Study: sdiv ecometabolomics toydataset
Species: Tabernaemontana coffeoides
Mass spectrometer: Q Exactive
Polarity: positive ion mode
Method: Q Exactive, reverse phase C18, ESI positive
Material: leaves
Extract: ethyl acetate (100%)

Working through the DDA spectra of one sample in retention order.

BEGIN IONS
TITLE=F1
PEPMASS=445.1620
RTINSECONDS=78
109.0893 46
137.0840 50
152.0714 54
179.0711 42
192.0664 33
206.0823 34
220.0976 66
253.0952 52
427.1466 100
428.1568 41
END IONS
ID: No annotation.

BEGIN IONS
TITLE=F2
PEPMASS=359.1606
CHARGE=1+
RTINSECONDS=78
109.0894 23
137.0840 100 C8H11NO+•
341.1512 5 C19H21N2O4+ loss of H2O
342.1588 6
359.1609 95 precursor
END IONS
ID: Tentative composition C19H23N2O5+. Estimated probability 0.84.

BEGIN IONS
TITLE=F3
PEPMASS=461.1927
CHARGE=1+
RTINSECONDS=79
190.0868 4 C11H12NO2+
192.0661 6 C10H10NO3+
218.0815 6 C12H12NO3+
219.0895 7 C12H13NO3+•
220.0970 12 C12H14NO3+
245.0927 4 C13H13N2O3+
261.1234 9 C14H17N2O3+
263.1027 22 C13H15N2O4+
443.1818 8 C23H27N2O7+ loss of H2O
461.1923 100 precursor
END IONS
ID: Ion C23H29N2O8+, likely [M+H]+ of C23H28N2O8; structure open. Class: Indoles and derivatives. Estimated probability 0.94.

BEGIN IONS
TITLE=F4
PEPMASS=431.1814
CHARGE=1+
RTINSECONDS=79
150.0920 7 C9H12NO+
173.0837 4 C11H11NO+•
174.0919 3 C11H12NO+
265.1338 5 C17H17N2O+
295.1457 4 C18H19N2O2+
309.1601 10 C19H21N2O2+
353.1507 6 C20H21N2O4+ loss of C2H6O3
355.1666 6 C20H23N2O4+ loss of C2H4O3
413.1714 20 C22H25N2O6+ loss of H2O
431.1825 100 precursor
END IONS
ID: Ion C22H27N2O7+, likely [M+H]+ of C22H26N2O7; structure open. Estimated probability 0.92.

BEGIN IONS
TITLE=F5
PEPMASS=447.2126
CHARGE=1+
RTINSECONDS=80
173.0837 5
189.0786 6
204.1022 78 C12H14NO2+
220.0970 17 C12H14NO3+
226.1073 5 C11H16NO4+
228.1232 5 C11H18NO4+
261.1245 4 C14H17N2O3+
371.1962 5
429.2027 37 C23H29N2O6+ loss of H2O
447.2149 100 precursor
END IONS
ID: Ion C23H31N2O7+, likely [M+H]+ of C23H30N2O7; structure open. Estimated probability 0.95.

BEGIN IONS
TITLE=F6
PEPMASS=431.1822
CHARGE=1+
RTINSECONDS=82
293.1290 4 C18H17N2O2+
295.1194 7 C15H19O6+
312.1504 7 C18H20N2O3+•
324.1248 5 C19H18NO4+
327.1711 7 C19H23N2O3+
353.1507 20 C20H21N2O4+ loss of C2H6O3
355.1656 7 C20H23N2O4+ loss of C2H4O3
413.1718 31 C22H25N2O6+ loss of H2O
414.1788 9 C22H26N2O6+•
431.1827 100 precursor
END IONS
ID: Ion C22H27N2O7+, likely [M+H]+ of C22H26N2O7; structure open. Estimated probability 0.92.

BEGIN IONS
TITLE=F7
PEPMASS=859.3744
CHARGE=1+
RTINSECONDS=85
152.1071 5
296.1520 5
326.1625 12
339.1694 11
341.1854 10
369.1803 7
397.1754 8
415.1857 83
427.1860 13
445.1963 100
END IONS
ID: Not annotated.

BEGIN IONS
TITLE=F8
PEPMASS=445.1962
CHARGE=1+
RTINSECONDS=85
152.1069 4 C9H14NO+
216.1022 3 C13H14NO2+
245.1281 7 C14H17N2O2+
257.1286 3 C15H17N2O2+
326.1625 12 C16H24NO6+
341.1852 12
369.1806 11 C21H25N2O4+ loss of C2H4O3
427.1857 19 C23H27N2O6+ loss of H2O
428.1939 5 C23H28N2O6+•
445.1964 100 precursor
END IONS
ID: The ion is C23H29N2O7+. Estimated probability 0.90.
